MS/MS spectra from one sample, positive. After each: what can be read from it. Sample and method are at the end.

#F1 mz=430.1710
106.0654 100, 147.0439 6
Ion formula C19H28NO10+; adduct and structure open. Collision energy 27.5.
Annotated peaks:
147.0439: C9H7O2+
106.0654: C7H8N+

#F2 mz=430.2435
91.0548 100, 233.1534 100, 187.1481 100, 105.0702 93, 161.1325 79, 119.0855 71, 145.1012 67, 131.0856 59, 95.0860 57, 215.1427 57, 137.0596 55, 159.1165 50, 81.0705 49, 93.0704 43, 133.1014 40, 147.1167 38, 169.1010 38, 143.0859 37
C21H36NO8+; most likely C21H32O8 as [M+NH4]+. No structure assigned. Class: Prenol lipids. Collision energy 27.5.
Annotated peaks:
233.1534: C15H21O2+ loss of C6H15NO6
215.1427: C15H19O+
187.1481: C14H19+
169.1010: C13H13+
161.1325: C12H17+
159.1165: C12H15+
147.1167: C11H15+
145.1012: C11H13+
143.0859: C11H11+
137.0596: C8H9O2+
133.1014: C10H13+
131.0856: C10H11+
119.0855: C9H11+
105.0702: C8H9+
95.0860: C7H11+
93.0704: C7H9+
91.0548: C7H7+
81.0705: C6H9+

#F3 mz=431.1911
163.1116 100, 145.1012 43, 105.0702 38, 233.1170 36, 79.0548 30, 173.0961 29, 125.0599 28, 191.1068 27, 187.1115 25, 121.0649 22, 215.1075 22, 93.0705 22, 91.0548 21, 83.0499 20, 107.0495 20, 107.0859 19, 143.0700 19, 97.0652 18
C20H31O10+; most likely C20H30O10 as [M+H]+. No structure assigned. Collision energy 27.5.
Annotated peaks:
233.1170: C14H17O3+ loss of C6H14O7
215.1075: C14H15O2+
191.1068: C12H15O2+
187.1115: C13H15O+
173.0961: C12H13O+
163.1116: C11H15O+
145.1012: C11H13+
143.0700: C7H11O3+
125.0599: C7H9O2+
121.0649: C8H9O+
107.0859: C8H11+
107.0495: C7H7O+
105.0702: C8H9+
97.0652: C6H9O+
93.0705: C7H9+
91.0548: C7H7+
83.0499: C5H7O+
79.0548: C6H7+
Possible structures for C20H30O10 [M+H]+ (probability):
44% CC(C=CC(=O)O)=CC=CCC(OC1OC(CO)C(O)C(O)C1O)C(C)CC(=O)O
56% other

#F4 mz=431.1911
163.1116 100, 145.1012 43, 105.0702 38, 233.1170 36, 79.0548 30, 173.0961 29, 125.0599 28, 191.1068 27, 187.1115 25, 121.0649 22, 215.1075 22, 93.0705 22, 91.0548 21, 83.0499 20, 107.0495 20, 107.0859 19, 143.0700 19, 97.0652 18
C20H31O10+; most likely C20H30O10 as [M+H]+. No structure assigned. Collision energy 27.5.
Annotated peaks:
233.1170: C14H17O3+ loss of C6H14O7
215.1075: C14H15O2+
191.1068: C12H15O2+
187.1115: C13H15O+
173.0961: C12H13O+
163.1116: C11H15O+
145.1012: C11H13+
143.0700: C7H11O3+
125.0599: C7H9O2+
121.0649: C8H9O+
107.0859: C8H11+
107.0495: C7H7O+
105.0702: C8H9+
97.0652: C6H9O+
93.0705: C7H9+
91.0548: C7H7+
83.0499: C5H7O+
79.0548: C6H7+
Possible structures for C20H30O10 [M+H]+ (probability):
44% CC(C=CC(=O)O)=CC=CCC(OC1OC(CO)C(O)C(O)C1O)C(C)CC(=O)O
56% other

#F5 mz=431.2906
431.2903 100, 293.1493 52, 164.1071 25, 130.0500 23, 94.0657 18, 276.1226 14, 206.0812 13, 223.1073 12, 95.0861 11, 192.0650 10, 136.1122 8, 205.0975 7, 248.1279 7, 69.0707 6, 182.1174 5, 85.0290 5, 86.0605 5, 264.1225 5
C25H39N2O4+; most likely C25H38N2O4 as [M+H]+. No structure assigned. Collision energy 27.5.
Annotated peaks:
431.2903: C25H39N2O4+ (precursor)
293.1493: C15H21N2O4+ loss of C10H18
276.1226: C15H18NO4+ loss of C10H21N
264.1225: C14H18NO4+ loss of C11H21N
248.1279: C14H18NO3+ loss of C11H21NO
223.1073: C11H15N2O3+
206.0812: C11H12NO3+
205.0975: C11H13N2O2+
192.0650: C10H10NO3+
182.1174: C10H16NO2+
164.1071: C10H14NO+
136.1122: C9H14N+
130.0500: C5H8NO3+
95.0861: C7H11+
94.0657: C6H8N+
86.0605: C4H8NO+
85.0290: C4H5O2+
69.0707: C5H9+

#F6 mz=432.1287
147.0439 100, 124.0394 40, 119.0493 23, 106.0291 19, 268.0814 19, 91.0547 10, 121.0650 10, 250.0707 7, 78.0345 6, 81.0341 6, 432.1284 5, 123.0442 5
C21H22NO9+; most likely C21H21NO9 as [M+H]+. No structure assigned. Collision energy 27.5.
Annotated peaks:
432.1284: C21H22NO9+ (precursor)
268.0814: C12H14NO6+ loss of C9H8O3
250.0707: C12H12NO5+ loss of C9H10O4
147.0439: C9H7O2+
124.0394: C6H6NO2+
123.0442: C7H7O2+
121.0650: C8H9O+
119.0493: C8H7O+
106.0291: C6H4NO+
91.0547: C7H7+
81.0341: C5H5O+
78.0345: C5H4N+
Possible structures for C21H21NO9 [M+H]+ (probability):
15% O=C(C=Cc1ccc(O)cc1)OC1OC(COC(=O)c2cccnc2)C(O)C(O)C1O (in silico)
4% O=C(C=Cc1ccc(O)cc1)OCC1OC(OC(=O)c2cccnc2)C(O)C(O)C1O (in silico)
81% other

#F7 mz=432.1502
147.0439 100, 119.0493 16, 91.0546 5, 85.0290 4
C18H26NO11+; most likely C18H22O11 as [M+NH4]+. No structure assigned. Collision energy 27.5.
Annotated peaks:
147.0439: C9H7O2+
119.0493: C8H7O+
91.0546: C7H7+
85.0290: C4H5O2+

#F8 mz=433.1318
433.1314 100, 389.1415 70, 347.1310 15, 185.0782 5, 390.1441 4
C16H26NaO12+; most likely C16H26O12 as [M+Na]+. No structure assigned. Collision energy 27.5.
Annotated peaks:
433.1314: C16H26NaO12+ (precursor)
389.1415: C15H26NaO10+ loss of CO2
347.1310: C13H24NaO9+ loss of C3H2O3
185.0782: C7H14NaO4+

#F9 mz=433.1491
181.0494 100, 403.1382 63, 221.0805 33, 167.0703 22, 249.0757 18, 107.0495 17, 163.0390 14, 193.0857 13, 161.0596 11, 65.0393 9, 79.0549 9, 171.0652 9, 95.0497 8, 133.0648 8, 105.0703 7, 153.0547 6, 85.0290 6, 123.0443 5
C22H25O9+; most likely C22H24O9 as [M+H]+. No structure assigned. Collision energy 27.5.
Annotated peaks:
403.1382: C21H23O8+ loss of CH2O
249.0757: C13H13O5+ loss of C9H12O4
221.0805: C12H13O4+
193.0857: C11H13O3+
181.0494: C9H9O4+
171.0652: C8H11O4+
167.0703: C9H11O3+
163.0390: C9H7O3+
161.0596: C10H9O2+
153.0547: C8H9O3+
133.0648: C9H9O+
123.0443: C7H7O2+
107.0495: C7H7O+
105.0703: C8H9+
95.0497: C6H7O+
85.0290: C4H5O2+
79.0549: C6H7+
65.0393: C5H5+
Possible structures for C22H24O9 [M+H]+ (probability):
18% C=C(C(=O)c1cc(OC)c(O)c(OC)c1)C(CO)C(=O)c1cc(OC)c(O)c(OC)c1
9% COc1cc(C2OC(=O)C3C(c4cc(OC)c(O)c(OC)c4)OCC23)cc(OC)c1O (in silico)
73% other

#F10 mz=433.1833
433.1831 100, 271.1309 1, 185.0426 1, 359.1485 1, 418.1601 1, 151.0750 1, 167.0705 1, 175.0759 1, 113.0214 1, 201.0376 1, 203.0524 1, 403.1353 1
C21H30NaO8+; most likely C21H30O8 as [M+Na]+. No structure assigned. Collision energy 27.5.
Annotated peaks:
433.1831: C21H30NaO8+ (precursor)
418.1601: C20H27NaO8+•
359.1485: C20H23O6+ loss of CH7NaO2
271.1309: C15H20NaO3+ loss of C6H10O5
203.0524: C6H12NaO6+
201.0376: C6H10NaO6+
185.0426: C6H10NaO5+
175.0759: C11H11O2+
167.0705: C9H11O3+
151.0750: C9H11O2+
113.0214: C3H6NaO3+

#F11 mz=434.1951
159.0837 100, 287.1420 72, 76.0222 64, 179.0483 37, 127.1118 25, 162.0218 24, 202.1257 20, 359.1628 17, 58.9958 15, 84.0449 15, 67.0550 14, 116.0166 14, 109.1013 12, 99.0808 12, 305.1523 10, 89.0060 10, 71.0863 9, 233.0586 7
C18H32N3O7S+; most likely C18H31N3O7S as [M+H]+. No structure assigned. Collision energy 27.5.
Annotated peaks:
359.1628: C16H27N2O5S+ loss of C2H5NO2
287.1420: C13H23N2O3S+ loss of C5H9NO4
202.1257: C10H20NOS+
179.0483: C5H11N2O3S+
162.0218: C5H8NO3S+
159.0837: C8H15OS+
127.1118: C8H15O+
116.0166: C4H6NOS+
109.1013: C8H13+
99.0808: C6H11O+
89.0060: C3H5OS+
84.0449: C4H6NO+
76.0222: C2H6NS+
71.0863: C5H11+
67.0550: C5H7+
58.9958: C2H3S+
Possible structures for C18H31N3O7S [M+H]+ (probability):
21% CCCCCC(=O)CCSCC(NC(=O)CCC(N)C(=O)O)C(=O)NCC(=O)O (in silico)
79% other

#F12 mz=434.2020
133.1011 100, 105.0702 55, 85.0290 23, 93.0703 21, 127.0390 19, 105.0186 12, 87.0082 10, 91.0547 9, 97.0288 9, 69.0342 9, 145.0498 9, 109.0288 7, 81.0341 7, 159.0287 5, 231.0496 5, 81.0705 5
C19H32NO10+; most likely C19H28O10 as [M+NH4]+. No structure assigned. Collision energy 27.5.
Annotated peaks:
231.0496: C9H11O7+
159.0287: C6H7O5+
145.0498: C6H9O4+
133.1011: C10H13+
127.0390: C6H7O3+
109.0288: C6H5O2+
105.0702: C8H9+
105.0186: C3H5O4+
97.0288: C5H5O2+
93.0703: C7H9+
91.0547: C7H7+
87.0082: C3H3O3+
85.0290: C4H5O2+
81.0705: C6H9+
81.0341: C5H5O+
69.0342: C4H5O+
